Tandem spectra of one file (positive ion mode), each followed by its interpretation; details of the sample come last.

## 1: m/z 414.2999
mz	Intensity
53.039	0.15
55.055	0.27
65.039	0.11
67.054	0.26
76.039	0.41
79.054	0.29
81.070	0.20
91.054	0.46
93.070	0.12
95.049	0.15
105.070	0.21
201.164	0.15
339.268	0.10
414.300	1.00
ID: Composition C26H40NO3+; not identified further. Observed at 606 s.
Assigned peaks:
  414.300: C26H40NO3+ (precursor)
  339.268: C24H35O+ (loss of C2H5NO2)
  201.164: C15H21+
  105.070: C8H9+
  95.049: C6H7O+
  93.070: C7H9+
  91.054: C7H7+
  81.070: C6H9+
  79.054: C6H7+
  76.039: C2H6NO2+
  67.054: C5H7+
  65.039: C5H5+
  55.055: C4H7+
  53.039: C4H5+

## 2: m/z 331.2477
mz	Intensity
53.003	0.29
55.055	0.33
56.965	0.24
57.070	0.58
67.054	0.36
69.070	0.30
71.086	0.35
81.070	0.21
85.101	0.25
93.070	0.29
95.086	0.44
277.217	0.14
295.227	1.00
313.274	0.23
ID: Likely formula C18H34O5 ([M+H]+, ion C18H35O5+). Observed at 563 s.
Assigned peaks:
  295.227: C18H31O3+ (loss of 2 H2O)
  277.217: C18H29O2+ (loss of 3 H2O)
  95.086: C7H11+
  93.070: C7H9+
  85.101: C6H13+
  81.070: C6H9+
  71.086: C5H11+
  69.070: C5H9+
  67.054: C5H7+
  57.070: C4H9+
  55.055: C4H7+
  53.003: C3HO+

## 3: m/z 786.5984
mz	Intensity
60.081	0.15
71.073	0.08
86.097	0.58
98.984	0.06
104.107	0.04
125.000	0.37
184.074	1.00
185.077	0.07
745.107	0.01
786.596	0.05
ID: Level 3: PC 36:2 | C44H84NO8P | [M+H]+. Sum composition; the individual chains are not resolved. Observed at 634 s.
Assigned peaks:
  786.596: C44H85NO8P+ (precursor)
  184.074: C5H15NO4P+
  125.000: C2H6O4P+
  104.107: C5H14NO+
  98.984: H4O4P+
  86.097: C5H12N+
  60.081: C3H10N+

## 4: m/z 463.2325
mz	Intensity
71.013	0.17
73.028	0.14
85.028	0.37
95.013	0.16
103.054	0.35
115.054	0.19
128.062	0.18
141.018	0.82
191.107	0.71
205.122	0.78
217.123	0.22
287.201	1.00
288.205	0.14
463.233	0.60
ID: Composition C25H35O8+; not identified further. Observed at 613 s.
Assigned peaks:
  463.233: C25H35O8+ (precursor)
  287.201: C19H27O2+
  217.123: C14H17O2+
  205.122: C13H17O2+
  191.107: C12H15O2+
  141.018: C6H5O4+
  128.062: C10H8+•
  115.054: C9H7+
  103.054: C8H7+
  95.013: C5H3O2+
  85.028: C4H5O2+
  73.028: C3H5O2+
  71.013: C3H3O2+

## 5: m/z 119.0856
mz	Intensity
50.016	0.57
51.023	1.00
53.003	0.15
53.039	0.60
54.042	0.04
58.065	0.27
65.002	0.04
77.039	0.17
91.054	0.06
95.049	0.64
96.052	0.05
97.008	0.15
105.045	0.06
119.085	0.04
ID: Composition C9H11+; not identified further. Observed at 512 s.
Assigned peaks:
  119.085: C9H11+ (precursor)
  91.054: C7H7+ (loss of C2H4)
  77.039: C6H5+ (loss of C3H6)
  53.039: C4H5+ (loss of C5H6)
  51.023: C4H3+ (loss of C5H8)
  50.016: C4H2+•

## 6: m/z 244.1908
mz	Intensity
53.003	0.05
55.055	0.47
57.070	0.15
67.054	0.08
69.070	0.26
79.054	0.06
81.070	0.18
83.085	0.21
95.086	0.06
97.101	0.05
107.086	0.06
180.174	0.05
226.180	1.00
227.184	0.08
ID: Likely formula C13H25NO3 ([M+H]+, ion C13H26NO3+). Observed at 534 s.
Assigned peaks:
  226.180: C13H24NO2+ (loss of H2O)
  180.174: C12H22N+ (loss of CH2O2 + H2O)
  107.086: C8H11+
  97.101: C7H13+
  95.086: C7H11+
  83.085: C6H11+
  81.070: C6H9+
  79.054: C6H7+
  69.070: C5H9+
  67.054: C5H7+
  57.070: C4H9+
  55.055: C4H7+
  53.003: C3HO+

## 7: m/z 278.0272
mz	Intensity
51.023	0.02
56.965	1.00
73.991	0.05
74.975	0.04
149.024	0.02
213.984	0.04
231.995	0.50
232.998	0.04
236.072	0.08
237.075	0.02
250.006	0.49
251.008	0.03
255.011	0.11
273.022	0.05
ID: Unknown. Observed at 625 s.

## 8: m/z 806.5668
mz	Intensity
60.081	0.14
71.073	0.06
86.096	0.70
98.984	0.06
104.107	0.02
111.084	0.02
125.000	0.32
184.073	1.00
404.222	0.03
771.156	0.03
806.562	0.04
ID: [M+H]+ of PC 38:6, C46H80NO8P (rule-based lipid annotation). Observed at 639 s.
Assigned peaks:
  806.562: C46H81NO8P+ (precursor)
  184.073: C5H15NO4P+
  125.000: C2H6O4P+
  98.984: H4O4P+
  86.096: C5H12N+
  60.081: C3H10N+

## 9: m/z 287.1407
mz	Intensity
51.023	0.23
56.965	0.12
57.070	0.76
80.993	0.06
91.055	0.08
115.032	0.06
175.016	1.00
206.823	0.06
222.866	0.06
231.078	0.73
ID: Likely formula C14H23O4P ([M+H]+, ion C14H24O4P+). Observed at 545 s.
Candidates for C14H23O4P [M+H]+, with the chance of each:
  (2,4-ditert-butylphenyl) dihydrogen phosphate, CC(C)(C)c1ccc(OP(=O)(O)O)c(C(C)(C)C)c1, p=0.33
  (3,5-ditert-butylphenyl) dihydrogen phosphate, CC(C)(C)c1cc(OP(=O)(O)O)cc(C(C)(C)C)c1, p=0.05
  none of these, p=0.62
Assigned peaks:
  231.078: C10H16O4P+ (loss of C4H8)
  175.016: C6H8O4P+
  91.055: C7H7+
  57.070: C4H9+
  51.023: C4H3+

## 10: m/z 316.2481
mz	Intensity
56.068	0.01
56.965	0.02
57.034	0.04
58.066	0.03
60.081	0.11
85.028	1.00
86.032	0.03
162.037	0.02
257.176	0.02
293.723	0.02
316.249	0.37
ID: Level 3: CAR 10:0 | C17H33NO4 | [M+H]+. Observed at 599 s.
Assigned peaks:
  316.249: C17H34NO4+ (precursor)
  85.028: C4H5O2+
  60.081: C3H10N+

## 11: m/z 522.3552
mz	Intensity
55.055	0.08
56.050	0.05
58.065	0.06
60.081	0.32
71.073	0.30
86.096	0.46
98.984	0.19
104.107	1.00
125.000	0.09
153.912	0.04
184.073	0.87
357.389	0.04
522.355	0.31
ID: lysophosphatidylcholine; LPC 18:1; C26H52NO7P; [M+H]+. Double-bond position and branching are not determined. Observed at 617 s.
Assigned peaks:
  522.355: C26H53NO7P+ (precursor)
  184.073: C5H15NO4P+
  125.000: C2H6O4P+
  104.107: C5H14NO+
  98.984: H4O4P+
  86.096: C5H12N+
  60.081: C3H10N+
  58.065: C3H8N+
  56.050: C3H6N+
  55.055: C4H7+

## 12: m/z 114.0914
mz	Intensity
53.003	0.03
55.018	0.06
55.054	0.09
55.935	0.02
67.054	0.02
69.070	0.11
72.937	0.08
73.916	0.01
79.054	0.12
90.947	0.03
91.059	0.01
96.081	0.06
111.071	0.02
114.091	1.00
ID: Composition C6H12NO+; not identified further. Observed at 583 s.
Assigned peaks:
  114.091: C6H12NO+ (precursor)
  96.081: C6H10N+ (loss of H2O)
  79.054: C6H7+ (loss of H2O + NH3)
  69.070: C5H9+ (loss of CH3NO)
  67.054: C5H7+ (loss of CH5NO)
  55.054: C4H7+ (loss of C2H5NO)
  55.018: C3H3O+ (loss of C3H9N)
  53.003: C3HO+ (loss of C3H11N)

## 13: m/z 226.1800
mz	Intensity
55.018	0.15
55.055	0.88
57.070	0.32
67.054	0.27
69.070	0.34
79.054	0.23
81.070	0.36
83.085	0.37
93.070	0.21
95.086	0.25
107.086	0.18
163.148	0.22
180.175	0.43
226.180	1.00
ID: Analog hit: FA 13:1;O2 | [M+H-H2O]+ | delta -0.9840 | +HN -O. Ion formula C13H24NO2+. Likely change: O replaced by NH (such as acid to amide). The link is tentative. Observed at 534 s.
Assigned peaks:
  226.180: C13H24NO2+ (precursor)
  180.175: C12H22N+ (loss of CH2O2)
  163.148: C12H19+ (loss of CH5NO2)
  107.086: C8H11+
  95.086: C7H11+
  93.070: C7H9+
  83.085: C6H11+
  81.070: C6H9+
  79.054: C6H7+
  69.070: C5H9+
  67.054: C5H7+
  57.070: C4H9+
  55.055: C4H7+
  55.018: C3H3O+

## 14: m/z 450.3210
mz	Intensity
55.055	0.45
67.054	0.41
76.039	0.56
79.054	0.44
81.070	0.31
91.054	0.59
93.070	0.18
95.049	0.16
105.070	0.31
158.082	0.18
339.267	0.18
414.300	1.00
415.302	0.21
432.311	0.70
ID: Tentative: Glycoursodeoxycholic acid (C26H43NO5, [M+H]+), CC(CCC(=O)NCC(=O)O)C1CCC2C3C(O)CC4CC(O)CCC4(C)C3CCC12C, or a close isomer. Could also be glycodeoxycholic acid (CC(CCC(=O)NCC(=O)O)C1CCC2C3CCC4CC(O)CCC4(C)C3CC(O)C12C). Observed at 605 s.
Assigned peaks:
  432.311: C26H42NO4+ (loss of H2O)
  414.300: C26H40NO3+ (loss of 2 H2O)
  339.267: C24H35O+
  158.082: C7H12NO3+
  105.070: C8H9+
  93.070: C7H9+
  91.054: C7H7+
  81.070: C6H9+
  79.054: C6H7+
  76.039: C2H6NO2+
  67.054: C5H7+
  55.055: C4H7+

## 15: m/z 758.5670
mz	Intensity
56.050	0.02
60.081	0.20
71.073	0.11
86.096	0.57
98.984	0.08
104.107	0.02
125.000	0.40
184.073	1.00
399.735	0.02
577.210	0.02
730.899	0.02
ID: PC 34:2, C42H80NO8P, [M+H]+; phosphatidylcholine by its class-specific fragments. Only the total of carbons and double bonds is known. Observed at 562 s.
Assigned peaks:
  184.073: C5H15NO4P+
  125.000: C2H6O4P+
  98.984: H4O4P+
  86.096: C5H12N+
  60.081: C3H10N+

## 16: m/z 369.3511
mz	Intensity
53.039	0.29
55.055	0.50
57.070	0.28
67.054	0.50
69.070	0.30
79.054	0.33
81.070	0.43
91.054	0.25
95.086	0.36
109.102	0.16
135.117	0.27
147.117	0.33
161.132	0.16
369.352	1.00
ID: Composition C27H45+; not identified further. Observed at 606 s.
Candidates, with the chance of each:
  Cholestan-3-One, CC(C)CCCC(C)C1CCC2C3CCC4CC(=O)CCC4(C)C3CCC12C as [M+H-H2O]+, p=0.18
  5-beta-cholestan-3-beta,6-beta-diol, CC(C)CCCC(C)C1CCC2C3CC(O)C4CC(O)CCC4(C)C3CCC12C as [M+H-2H2O]+, p=0.07
  5beta-cholestane-3alpha,7alpha-diol, CC(C)CCCC(C)C1CCC2C3C(O)CC4CC(O)CCC4(C)C3CCC12C as [M+H-2H2O]+, p=0.06
  5alpha-Hydroxycholesterol, CC(C)CCCC(C)C1CCC2C3CCC4(O)CC(O)CCC4(C)C3CCC12C as [M+H-2H2O]+, p=0.06
  CC(C)CCCC(C)C1CCC2C3CCC4CC(O)CC(O)C4(C)C3CCC12C as [M+H-2H2O]+, p=0.05
  none of these, p=0.58
Assigned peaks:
  369.352: C27H45+ (precursor)
  161.132: C12H17+
  147.117: C11H15+
  135.117: C10H15+
  109.102: C8H13+
  95.086: C7H11+
  91.054: C7H7+
  81.070: C6H9+
  79.054: C6H7+
  69.070: C5H9+
  67.054: C5H7+
  57.070: C4H9+
  55.055: C4H7+
  53.039: C4H5+

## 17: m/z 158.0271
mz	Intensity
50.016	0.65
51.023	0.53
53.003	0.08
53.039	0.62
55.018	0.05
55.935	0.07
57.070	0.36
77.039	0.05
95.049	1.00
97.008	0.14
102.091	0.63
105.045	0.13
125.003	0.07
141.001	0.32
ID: Composition C6H8NO2S+; not identified further. Observed at 600 s.
Assigned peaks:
  141.001: C6H5O2S+ (loss of NH3)
  95.049: C6H7O+ (loss of HNOS)
  77.039: C6H5+ (loss of H3NO2S)
  55.018: C3H3O+
  53.039: C4H5+
  53.003: C3HO+
  51.023: C4H3+
  50.016: C4H2+•

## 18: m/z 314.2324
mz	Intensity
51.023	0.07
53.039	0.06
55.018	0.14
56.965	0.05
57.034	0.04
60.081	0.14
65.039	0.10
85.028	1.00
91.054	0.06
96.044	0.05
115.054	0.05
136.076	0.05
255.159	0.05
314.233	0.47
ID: Fragments are those of a acylcarnitine. Mass fits CAR 10:1, C17H31NO4, as [M+H]+. The chain is known only by its carbons and double bonds. Observed at 557 s.
Assigned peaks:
  314.233: C17H32NO4+ (precursor)
  255.159: C14H23O4+ (loss of C3H9N)
  136.076: C8H10NO+
  115.054: C9H7+
  96.044: C5H6NO+
  91.054: C7H7+
  85.028: C4H5O2+
  65.039: C5H5+
  60.081: C3H10N+
  57.034: C3H5O+
  55.018: C3H3O+
  53.039: C4H5+
  51.023: C4H3+

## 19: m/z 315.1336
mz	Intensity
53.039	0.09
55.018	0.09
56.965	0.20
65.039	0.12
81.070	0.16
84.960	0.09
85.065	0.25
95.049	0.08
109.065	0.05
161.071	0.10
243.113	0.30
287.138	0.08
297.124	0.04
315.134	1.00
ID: Composition C17H19N2O4+; not identified further. Observed at 532 s.
Assigned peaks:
  315.134: C17H19N2O4+ (precursor)
  297.124: C17H17N2O3+ (loss of H2O)
  287.138: C16H19N2O3+ (loss of CO)
  243.113: C14H15N2O2+ (loss of C3H4O2)
  161.071: C9H9N2O+
  109.065: C7H9O+
  95.049: C6H7O+
  85.065: C5H9O+
  81.070: C6H9+
  65.039: C5H5+
  55.018: C3H3O+
  53.039: C4H5+

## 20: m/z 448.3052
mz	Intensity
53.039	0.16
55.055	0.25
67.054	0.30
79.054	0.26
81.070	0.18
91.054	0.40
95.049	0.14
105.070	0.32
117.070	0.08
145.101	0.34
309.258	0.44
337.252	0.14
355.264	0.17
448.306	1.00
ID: Composition C26H42NO5+; not identified further. Observed at 576 s.
Assigned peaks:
  448.306: C26H42NO5+ (precursor)
  355.264: C24H35O2+ (loss of C2H7NO3)
  337.252: C24H33O+
  309.258: C23H33+
  145.101: C11H13+
  117.070: C9H9+
  105.070: C8H9+
  95.049: C6H7O+
  91.054: C7H7+
  81.070: C6H9+
  79.054: C6H7+
  67.054: C5H7+
  55.055: C4H7+
  53.039: C4H5+

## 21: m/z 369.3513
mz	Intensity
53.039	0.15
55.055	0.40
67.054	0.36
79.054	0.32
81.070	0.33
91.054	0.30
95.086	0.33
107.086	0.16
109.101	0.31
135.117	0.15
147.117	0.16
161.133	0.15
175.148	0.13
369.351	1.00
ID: Composition C27H45+; not identified further. Observed at 583 s.
Candidates, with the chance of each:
  Cholestan-3-One, CC(C)CCCC(C)C1CCC2C3CCC4CC(=O)CCC4(C)C3CCC12C as [M+H-H2O]+, p=0.18
  5-beta-cholestan-3-beta,6-beta-diol, CC(C)CCCC(C)C1CCC2C3CC(O)C4CC(O)CCC4(C)C3CCC12C as [M+H-2H2O]+, p=0.07
  5beta-cholestane-3alpha,7alpha-diol, CC(C)CCCC(C)C1CCC2C3C(O)CC4CC(O)CCC4(C)C3CCC12C as [M+H-2H2O]+, p=0.06
  5alpha-Hydroxycholesterol, CC(C)CCCC(C)C1CCC2C3CCC4(O)CC(O)CCC4(C)C3CCC12C as [M+H-2H2O]+, p=0.06
  CC(C)CCCC(C)C1CCC2C3CCC4CC(O)CC(O)C4(C)C3CCC12C as [M+H-2H2O]+, p=0.05
  none of these, p=0.58
Assigned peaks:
  369.351: C27H45+ (precursor)
  175.148: C13H19+
  161.133: C12H17+
  147.117: C11H15+
  135.117: C10H15+
  109.101: C8H13+
  107.086: C8H11+
  95.086: C7H11+
  91.054: C7H7+
  81.070: C6H9+
  79.054: C6H7+
  67.054: C5H7+
  55.055: C4H7+
  53.039: C4H5+

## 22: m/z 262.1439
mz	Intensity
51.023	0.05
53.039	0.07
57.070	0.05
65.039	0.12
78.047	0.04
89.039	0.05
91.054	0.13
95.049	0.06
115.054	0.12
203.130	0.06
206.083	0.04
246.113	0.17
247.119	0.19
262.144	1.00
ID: Likely formula C15H19NO3 ([M+H]+, ion C15H20NO3+). Observed at 616 s.
Assigned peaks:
  262.144: C15H20NO3+ (precursor)
  247.119: C14H17NO3+•
  246.113: C14H16NO3+ (loss of CH4)
  203.130: C13H17NO+•
  115.054: C9H7+
  95.049: C6H7O+
  91.054: C7H7+
  89.039: C7H5+
  78.047: C6H6+•
  65.039: C5H5+
  57.070: C4H9+
  53.039: C4H5+
  51.023: C4H3+

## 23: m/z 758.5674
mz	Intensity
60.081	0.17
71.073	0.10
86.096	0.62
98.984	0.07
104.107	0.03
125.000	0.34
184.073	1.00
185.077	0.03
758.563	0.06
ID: phosphatidylcholine; PC 34:2; C42H80NO8P; [M+H]+. Observed at 585 s.
Assigned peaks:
  758.563: C42H81NO8P+ (precursor)
  184.073: C5H15NO4P+
  125.000: C2H6O4P+
  98.984: H4O4P+
  86.096: C5H12N+
  60.081: C3H10N+

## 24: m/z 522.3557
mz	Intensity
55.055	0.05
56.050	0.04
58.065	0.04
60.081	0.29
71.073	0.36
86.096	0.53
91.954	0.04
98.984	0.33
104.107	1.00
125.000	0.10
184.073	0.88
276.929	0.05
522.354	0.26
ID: Fragments are those of a lysophosphatidylcholine. Mass fits LPC 18:1, C26H52NO7P, as [M+H]+. Double-bond position and branching are not determined. Observed at 641 s.
Assigned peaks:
  522.354: C26H53NO7P+ (precursor)
  184.073: C5H15NO4P+
  125.000: C2H6O4P+
  104.107: C5H14NO+
  98.984: H4O4P+
  86.096: C5H12N+
  60.081: C3H10N+
  56.050: C3H6N+
  55.055: C4H7+

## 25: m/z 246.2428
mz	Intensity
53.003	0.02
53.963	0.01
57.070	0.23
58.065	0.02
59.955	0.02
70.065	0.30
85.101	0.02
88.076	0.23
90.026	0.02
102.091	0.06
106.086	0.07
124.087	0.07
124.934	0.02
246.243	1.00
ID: Composition C14H32NO2+; not identified further. Observed at 547 s.
Assigned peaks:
  246.243: C14H32NO2+ (precursor)
  85.101: C6H13+
  57.070: C4H9+

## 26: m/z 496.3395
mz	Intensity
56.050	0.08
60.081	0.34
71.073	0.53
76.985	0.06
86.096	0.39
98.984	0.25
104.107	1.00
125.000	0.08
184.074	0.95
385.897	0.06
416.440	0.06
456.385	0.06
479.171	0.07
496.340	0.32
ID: Lipid: LPC 16:0 (C24H50NO7P, [M+H]+). Branching and the place of the chain on the backbone are not determined. Observed at 519 s.
Assigned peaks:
  496.340: C24H51NO7P+ (precursor)
  184.074: C5H15NO4P+
  125.000: C2H6O4P+
  104.107: C5H14NO+
  98.984: H4O4P+
  86.096: C5H12N+
  60.081: C3H10N+
  56.050: C3H6N+

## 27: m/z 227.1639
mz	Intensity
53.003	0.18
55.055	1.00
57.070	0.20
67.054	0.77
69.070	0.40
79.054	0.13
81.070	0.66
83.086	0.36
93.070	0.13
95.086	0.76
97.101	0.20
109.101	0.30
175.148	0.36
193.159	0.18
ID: Composition C13H23O3+; not identified further. Observed at 596 s.
Assigned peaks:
  109.101: C8H13+
  97.101: C7H13+
  95.086: C7H11+
  93.070: C7H9+
  83.086: C6H11+
  81.070: C6H9+
  79.054: C6H7+
  69.070: C5H9+
  67.054: C5H7+
  57.070: C4H9+
  55.055: C4H7+
  53.003: C3HO+

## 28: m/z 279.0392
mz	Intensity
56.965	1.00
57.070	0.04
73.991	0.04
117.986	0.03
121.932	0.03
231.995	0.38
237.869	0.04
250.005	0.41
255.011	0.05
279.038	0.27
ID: No annotation. Observed at 524 s.

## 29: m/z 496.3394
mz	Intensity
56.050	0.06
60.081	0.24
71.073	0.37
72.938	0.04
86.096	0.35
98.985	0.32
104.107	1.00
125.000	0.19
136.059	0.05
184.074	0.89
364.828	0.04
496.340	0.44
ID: LPC 16:0, C24H50NO7P, [M+H]+; lysophosphatidylcholine by its class-specific fragments. Observed at 543 s.
Assigned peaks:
  496.340: C24H51NO7P+ (precursor)
  184.074: C5H15NO4P+
  125.000: C2H6O4P+
  104.107: C5H14NO+
  98.985: H4O4P+
  86.096: C5H12N+
  60.081: C3H10N+
  56.050: C3H6N+

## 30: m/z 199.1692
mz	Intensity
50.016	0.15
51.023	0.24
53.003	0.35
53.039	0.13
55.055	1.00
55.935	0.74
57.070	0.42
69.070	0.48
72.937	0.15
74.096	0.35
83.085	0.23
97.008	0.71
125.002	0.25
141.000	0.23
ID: Composition C12H23O2+; not identified further. Observed at 517 s.
Candidates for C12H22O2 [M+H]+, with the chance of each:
  Citronellyl acetate, CC(=O)OCCC(C)CCC=C(C)C, p=0.28
  Citronellyloxyacetaldehyde, CC(C)=CCCC(C)CCOCC=O, p=0.09
  Menthyl acetate, CC(=O)OC1CC(C)CCC1C(C)C, p=0.09
  4-Decenyl acetate, CCCCCC=CCCCOC(C)=O, p=0.06
  none of these, p=0.48
Assigned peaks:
  83.085: C6H11+
  69.070: C5H9+
  57.070: C4H9+
  55.055: C4H7+
  53.039: C4H5+
  53.003: C3HO+
  51.023: C4H3+
  50.016: C4H2+•

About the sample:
Organism or sample type: Homo sapiens
MS platform: Q Exactive
Material: plasma
Clinical group: first episode psychosis
Study: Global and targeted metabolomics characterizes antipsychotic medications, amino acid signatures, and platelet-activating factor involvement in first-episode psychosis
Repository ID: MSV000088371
